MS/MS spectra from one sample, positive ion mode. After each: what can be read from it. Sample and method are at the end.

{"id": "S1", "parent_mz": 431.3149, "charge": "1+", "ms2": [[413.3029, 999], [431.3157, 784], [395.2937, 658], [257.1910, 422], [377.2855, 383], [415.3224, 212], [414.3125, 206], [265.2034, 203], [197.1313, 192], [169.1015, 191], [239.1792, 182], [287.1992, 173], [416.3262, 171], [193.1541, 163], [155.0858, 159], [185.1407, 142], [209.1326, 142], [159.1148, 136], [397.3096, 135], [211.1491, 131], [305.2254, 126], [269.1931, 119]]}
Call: The ion is C27H43O4+. Elutes at 4.4 min.
Fragment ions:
431.3157 C27H43O4+ precursor
414.3125 C27H42O3+•
413.3029 C27H41O3+
395.2937 C27H39O2+
287.1992 C19H27O2+
239.1792 C18H23+
209.1326 C16H17+
197.1313 C15H17+
169.1015 C13H13+
155.0858 C12H11+

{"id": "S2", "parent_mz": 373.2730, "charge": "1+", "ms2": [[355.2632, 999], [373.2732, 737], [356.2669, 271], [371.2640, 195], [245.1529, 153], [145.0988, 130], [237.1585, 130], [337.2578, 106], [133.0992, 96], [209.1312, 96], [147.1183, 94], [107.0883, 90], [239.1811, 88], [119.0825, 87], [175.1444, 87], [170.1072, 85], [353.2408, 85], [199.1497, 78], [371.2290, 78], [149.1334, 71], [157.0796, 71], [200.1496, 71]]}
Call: The ion is C24H37O3+. Elutes at 4.8 min.
Fragment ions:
373.2732 C24H37O3+ precursor
355.2632 C24H35O2+
245.1529 C16H21O2+

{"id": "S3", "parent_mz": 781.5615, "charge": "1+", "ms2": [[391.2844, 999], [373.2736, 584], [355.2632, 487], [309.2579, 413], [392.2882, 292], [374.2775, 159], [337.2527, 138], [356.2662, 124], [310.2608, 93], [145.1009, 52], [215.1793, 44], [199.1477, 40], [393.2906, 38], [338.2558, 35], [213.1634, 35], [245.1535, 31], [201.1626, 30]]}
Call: The ion is C48H77O8+. Class: Steroids and steroid derivatives. Elutes at 5.2 min.
Fragment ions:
391.2844 C24H39O4+
373.2736 C24H37O3+
355.2632 C24H35O2+
337.2527 C24H33O+
309.2579 C23H33+
215.1793 C16H23+
145.1009 C11H13+

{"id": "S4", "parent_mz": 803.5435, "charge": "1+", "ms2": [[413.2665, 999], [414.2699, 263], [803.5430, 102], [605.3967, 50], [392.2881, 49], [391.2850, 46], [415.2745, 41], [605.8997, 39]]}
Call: The ion is C48H76NaO8+. Elutes at 5.2 min.
Fragment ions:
803.5430 C48H76NaO8+ precursor
391.2850 C24H39O4+

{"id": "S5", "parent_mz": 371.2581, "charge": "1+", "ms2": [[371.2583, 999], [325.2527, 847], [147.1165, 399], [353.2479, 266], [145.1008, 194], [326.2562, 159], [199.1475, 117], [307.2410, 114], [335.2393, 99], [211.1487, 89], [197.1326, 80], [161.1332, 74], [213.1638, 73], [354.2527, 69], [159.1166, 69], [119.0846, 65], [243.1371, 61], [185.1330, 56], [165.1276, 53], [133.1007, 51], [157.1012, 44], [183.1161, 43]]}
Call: The ion is C24H35O3+. Elutes at 5.3 min.
Fragment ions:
371.2583 C24H35O3+ precursor
353.2479 C24H33O2+
325.2527 C23H33O+
307.2410 C23H31+
243.1371 C16H19O2+
213.1638 C16H21+
199.1475 C15H19+
197.1326 C15H17+
183.1161 C14H15+
165.1276 C11H17O+
159.1166 C12H15+
157.1012 C12H13+
147.1165 C11H15+
145.1008 C11H13+
133.1007 C10H13+
119.0846 C9H11+

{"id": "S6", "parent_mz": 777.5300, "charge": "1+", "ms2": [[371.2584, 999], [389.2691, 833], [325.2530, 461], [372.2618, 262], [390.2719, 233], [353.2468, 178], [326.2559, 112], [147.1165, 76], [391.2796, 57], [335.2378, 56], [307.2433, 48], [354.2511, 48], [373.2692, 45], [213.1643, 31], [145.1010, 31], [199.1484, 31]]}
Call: The ion is C48H73O8+. Class: Steroids and steroid derivatives. Elutes at 5.3 min.
Fragment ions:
389.2691 C24H37O4+
371.2584 C24H35O3+
353.2468 C24H33O2+
325.2530 C23H33O+
147.1165 C11H15+

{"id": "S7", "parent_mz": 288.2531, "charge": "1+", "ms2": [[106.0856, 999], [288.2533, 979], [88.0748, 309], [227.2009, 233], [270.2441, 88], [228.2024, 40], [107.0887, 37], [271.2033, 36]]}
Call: [M+H]+ of C16H33NO3: Lauryl diethanolamide, CCCCCCCCCCCC(=O)N(CCO)CCO, or an isomer much like it. Elutes at 5.3 min.
Chance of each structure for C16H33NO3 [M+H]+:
Lauryl diethanolamide, CCCCCCCCCCCC(=O)N(CCO)CCO (0.16)
none of these (0.84)
Fragment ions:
288.2533 C16H34NO3+ precursor
227.2009 C14H27O2+
106.0856 C4H12NO2+
88.0748 C4H10NO+

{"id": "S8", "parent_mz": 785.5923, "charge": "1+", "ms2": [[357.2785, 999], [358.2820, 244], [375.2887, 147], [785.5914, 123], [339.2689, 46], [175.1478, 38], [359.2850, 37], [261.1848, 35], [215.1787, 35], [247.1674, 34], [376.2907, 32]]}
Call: The ion is C48H81O8+. Elutes at 5.5 min.
Fragment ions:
785.5914 C48H81O8+ precursor
375.2887 C24H39O3+
357.2785 C24H37O2+
339.2689 C24H35O+

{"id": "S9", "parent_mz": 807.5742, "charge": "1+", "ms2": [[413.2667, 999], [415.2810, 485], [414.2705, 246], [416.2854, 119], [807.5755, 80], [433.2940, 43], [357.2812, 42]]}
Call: The ion is C48H80NaO8+. Elutes at 5.5 min.
Chance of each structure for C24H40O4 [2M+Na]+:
ChenoDeoxyCholic acid, CC(CCC(=O)O)C1CCC2C3C(O)CC4CC(O)CCC4(C)C3CCC12C (0.12)
Hyodeoxycholic acid, CC(CCC(=O)O)C1CCC2C3CC(O)C4CC(O)CCC4(C)C3CCC12C (0.09)
CC(CCC(=O)O)C1CCC2C3CCC4CC(O)CCC4(C)C3C(O)CC12C (0.07)
Isodeoxycholic acid, CC(CCC(=O)O)C1CCC2C3C(O)CC4CCCCC4(C)C3CC(O)C12C (0.03)
none of these (0.69)
Fragment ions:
807.5755 C48H80NaO8+ precursor
433.2940 C26H41O5+
415.2810 C24H40NaO4+

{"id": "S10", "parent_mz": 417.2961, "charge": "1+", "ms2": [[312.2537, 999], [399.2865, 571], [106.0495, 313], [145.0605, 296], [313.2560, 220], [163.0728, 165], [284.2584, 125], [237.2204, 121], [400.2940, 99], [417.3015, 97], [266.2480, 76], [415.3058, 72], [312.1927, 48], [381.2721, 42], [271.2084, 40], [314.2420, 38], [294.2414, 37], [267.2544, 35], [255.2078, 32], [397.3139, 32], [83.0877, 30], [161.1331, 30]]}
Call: C21H41N2O6+; most likely C21H40N2O6 as [M+H]+. No structure assigned. Class: Carboxylic acids and derivatives. Elutes at 5.7 min.
Chance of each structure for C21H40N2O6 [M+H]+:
CCCCCCCCCCCCCC(O)CC(=O)NCC(=O)NC(CO)C(=O)O (in silico) (0.20)
CC(C)CCCCCCCCCCC(O)CC(=O)NCC(=O)NC(CO)C(=O)O (in silico) (0.04)
none of these (0.76)
Fragment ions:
381.2721 C21H37N2O4+
312.2537 C18H34NO3+
284.2584 C17H34NO2+
266.2480 C17H32NO+
237.2204 C16H29O+
145.0605 C5H9N2O3+
106.0495 C3H8NO3+

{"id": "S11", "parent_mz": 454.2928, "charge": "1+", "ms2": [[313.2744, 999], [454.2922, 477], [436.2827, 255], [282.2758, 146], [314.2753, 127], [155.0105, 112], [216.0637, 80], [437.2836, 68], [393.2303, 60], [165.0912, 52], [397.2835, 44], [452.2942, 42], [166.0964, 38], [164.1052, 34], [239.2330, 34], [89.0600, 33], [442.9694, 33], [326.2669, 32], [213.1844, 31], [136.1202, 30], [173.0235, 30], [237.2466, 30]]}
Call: Lipid: LPE 16:0 (C21H44NO7P, [M+H]+). The spectrum gives chain length, not branching or attachment site. Elutes at 5.9 min.
Fragment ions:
454.2922 C21H45NO7P+ precursor
436.2827 C21H43NO6P+
313.2744 C19H37O3+
165.0912 C10H13O2+
155.0105 C3H8O5P+

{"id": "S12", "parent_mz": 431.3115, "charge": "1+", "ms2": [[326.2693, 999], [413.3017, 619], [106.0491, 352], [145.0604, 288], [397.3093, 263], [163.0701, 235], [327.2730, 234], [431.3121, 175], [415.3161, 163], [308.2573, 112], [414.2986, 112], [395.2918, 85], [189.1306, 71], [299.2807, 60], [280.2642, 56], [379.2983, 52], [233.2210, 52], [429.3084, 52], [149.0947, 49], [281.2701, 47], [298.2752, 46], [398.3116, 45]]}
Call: C22H43N2O6+; most likely C22H42N2O6 as [M+H]+. No structure assigned. Elutes at 6.0 min.
Chance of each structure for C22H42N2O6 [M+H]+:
N-3-hydroxy-13-methyl-hexadecanoyl glycyl-serine, CC(C)CCCCCCCCCCCC(O)CC(=O)NCC(=O)NC(CO)C(=O)O (0.46)
CCCCCCCCCCCCCCC(O)CC(=O)NCC(=O)NC(CO)C(=O)O (in silico) (0.04)
none of these (0.50)
Fragment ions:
431.3121 C22H43N2O6+ precursor
413.3017 C22H41N2O5+
326.2693 C19H36NO3+
308.2573 C19H34NO2+
233.2210 C12H29N2O2+
163.0701 C5H11N2O4+
149.0947 C10H13O+
145.0604 C5H9N2O3+
106.0491 C3H8NO3+

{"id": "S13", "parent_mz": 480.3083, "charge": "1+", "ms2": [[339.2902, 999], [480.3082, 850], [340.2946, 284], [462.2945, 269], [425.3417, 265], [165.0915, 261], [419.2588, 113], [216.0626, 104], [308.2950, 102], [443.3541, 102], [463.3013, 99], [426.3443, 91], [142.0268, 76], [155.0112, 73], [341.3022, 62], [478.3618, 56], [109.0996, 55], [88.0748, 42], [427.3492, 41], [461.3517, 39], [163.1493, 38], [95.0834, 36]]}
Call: Lipid: LPE 18:1 (C23H46NO7P, [M+H]+). Double-bond position and branching are not determined. Elutes at 6.1 min.
Fragment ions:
480.3082 C23H47NO7P+ precursor
462.2945 C23H45NO6P+
308.2950 C20H38NO+
216.0626 C5H15NO6P+
165.0915 C10H13O2+
142.0268 C2H9NO4P+
88.0748 C4H10NO+

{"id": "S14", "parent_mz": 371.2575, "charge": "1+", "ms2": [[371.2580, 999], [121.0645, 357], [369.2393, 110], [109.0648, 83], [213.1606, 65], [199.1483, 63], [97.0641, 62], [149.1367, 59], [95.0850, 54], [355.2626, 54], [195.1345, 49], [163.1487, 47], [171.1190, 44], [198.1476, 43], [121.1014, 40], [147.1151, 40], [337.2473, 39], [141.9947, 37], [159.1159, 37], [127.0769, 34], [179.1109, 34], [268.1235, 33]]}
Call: The ion is C24H35O3+. Elutes at 6.1 min.
Fragment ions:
371.2580 C24H35O3+ precursor
199.1483 C15H19+
163.1487 C12H19+
159.1159 C12H15+
121.1014 C9H13+
121.0645 C8H9O+
109.0648 C7H9O+
97.0641 C6H9O+
95.0850 C7H11+

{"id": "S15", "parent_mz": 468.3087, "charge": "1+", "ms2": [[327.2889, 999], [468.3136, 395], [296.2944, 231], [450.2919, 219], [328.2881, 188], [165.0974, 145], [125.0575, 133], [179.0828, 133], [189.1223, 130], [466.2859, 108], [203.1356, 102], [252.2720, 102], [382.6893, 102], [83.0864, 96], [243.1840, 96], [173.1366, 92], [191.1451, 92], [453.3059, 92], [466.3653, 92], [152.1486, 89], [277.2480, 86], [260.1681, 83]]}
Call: Level 3: LPE 17:0 | C22H46NO7P | [M+H]+. The spectrum gives chain length, not branching or attachment site. Elutes at 6.2 min.
Fragment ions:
327.2889 C20H39O3+
296.2944 C19H38NO+
179.0828 C7H16O3P+

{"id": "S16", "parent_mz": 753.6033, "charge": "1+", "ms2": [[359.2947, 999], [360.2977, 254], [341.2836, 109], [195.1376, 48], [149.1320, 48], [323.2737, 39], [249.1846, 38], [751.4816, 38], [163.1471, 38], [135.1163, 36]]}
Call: The ion is C48H81O6+. Class: Steroids and steroid derivatives. Elutes at 6.3 min.
Fragment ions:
359.2947 C24H39O2+
341.2836 C24H37O+
195.1376 C12H19O2+
149.1320 C11H17+

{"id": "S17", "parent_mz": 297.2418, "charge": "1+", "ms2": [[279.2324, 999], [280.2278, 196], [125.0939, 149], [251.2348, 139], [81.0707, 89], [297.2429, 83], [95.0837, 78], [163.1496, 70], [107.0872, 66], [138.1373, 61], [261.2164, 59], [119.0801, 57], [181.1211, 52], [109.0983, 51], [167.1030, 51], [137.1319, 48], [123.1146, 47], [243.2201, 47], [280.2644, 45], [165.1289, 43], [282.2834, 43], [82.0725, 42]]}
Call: The ion is C18H33O3+. Elutes at 6.4 min.
Fragment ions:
297.2429 C18H33O3+ precursor
279.2324 C18H31O2+
181.1211 C11H17O2+
137.1319 C10H17+

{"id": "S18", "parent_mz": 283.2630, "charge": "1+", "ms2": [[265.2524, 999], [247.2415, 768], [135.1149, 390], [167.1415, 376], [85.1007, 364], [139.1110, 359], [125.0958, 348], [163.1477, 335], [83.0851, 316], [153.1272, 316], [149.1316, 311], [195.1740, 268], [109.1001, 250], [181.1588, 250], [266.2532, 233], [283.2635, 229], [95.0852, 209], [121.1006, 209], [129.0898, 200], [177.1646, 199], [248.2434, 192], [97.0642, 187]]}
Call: The ion is C18H35O2+. Elutes at 6.5 min.
Fragment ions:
283.2635 C18H35O2+ precursor
265.2524 C18H33O+
247.2415 C18H31+
195.1740 C13H23O+
181.1588 C12H21O+
153.1272 C10H17O+
149.1316 C11H17+
139.1110 C9H15O+
129.0898 C7H13O2+
125.0958 C8H13O+
121.1006 C9H13+
109.1001 C8H13+
97.0642 C6H9O+
95.0852 C7H11+
85.1007 C6H13+
83.0851 C6H11+

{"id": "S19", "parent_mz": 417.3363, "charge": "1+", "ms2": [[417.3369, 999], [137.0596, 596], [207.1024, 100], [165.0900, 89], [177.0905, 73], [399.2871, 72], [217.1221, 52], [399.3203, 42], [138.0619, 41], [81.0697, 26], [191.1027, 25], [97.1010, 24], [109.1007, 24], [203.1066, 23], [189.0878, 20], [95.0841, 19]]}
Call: The ion is C27H45O3+. Elutes at 6.6 min.
Fragment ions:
417.3369 C27H45O3+ precursor
217.1221 C14H17O2+
177.0905 C11H13O2+
165.0900 C10H13O2+
137.0596 C8H9O2+
109.1007 C8H13+
97.1010 C7H13+
81.0697 C6H9+

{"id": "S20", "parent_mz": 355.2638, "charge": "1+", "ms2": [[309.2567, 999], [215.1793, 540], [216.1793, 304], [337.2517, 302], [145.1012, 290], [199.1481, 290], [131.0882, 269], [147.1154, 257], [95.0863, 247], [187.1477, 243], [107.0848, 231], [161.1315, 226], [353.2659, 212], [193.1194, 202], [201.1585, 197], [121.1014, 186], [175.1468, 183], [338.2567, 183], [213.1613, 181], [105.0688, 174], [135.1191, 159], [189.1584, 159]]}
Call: The ion is C24H35O2+. Elutes at 6.6 min.
Fragment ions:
337.2517 C24H33O+
309.2567 C23H33+
215.1793 C16H23+
199.1481 C15H19+
187.1477 C14H19+
175.1468 C13H19+
161.1315 C12H17+
147.1154 C11H15+
145.1012 C11H13+
121.1014 C9H13+
107.0848 C8H11+
105.0688 C8H9+
95.0863 C7H11+

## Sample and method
Species: Homo sapiens
Mass spectrometer: maXis impact HD
Preparation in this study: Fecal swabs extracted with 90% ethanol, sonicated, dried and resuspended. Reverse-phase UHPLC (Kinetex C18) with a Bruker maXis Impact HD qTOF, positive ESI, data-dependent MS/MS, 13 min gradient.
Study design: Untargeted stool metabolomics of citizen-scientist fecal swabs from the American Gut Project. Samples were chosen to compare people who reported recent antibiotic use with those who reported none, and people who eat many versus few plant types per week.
Extract: 90% ethanol-water
Material: stool (fecal swab)
Method: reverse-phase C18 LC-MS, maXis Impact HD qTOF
Project: American Gut Phase 1 - Metabolomics
Keywords: human, stool, fecal, metabolome
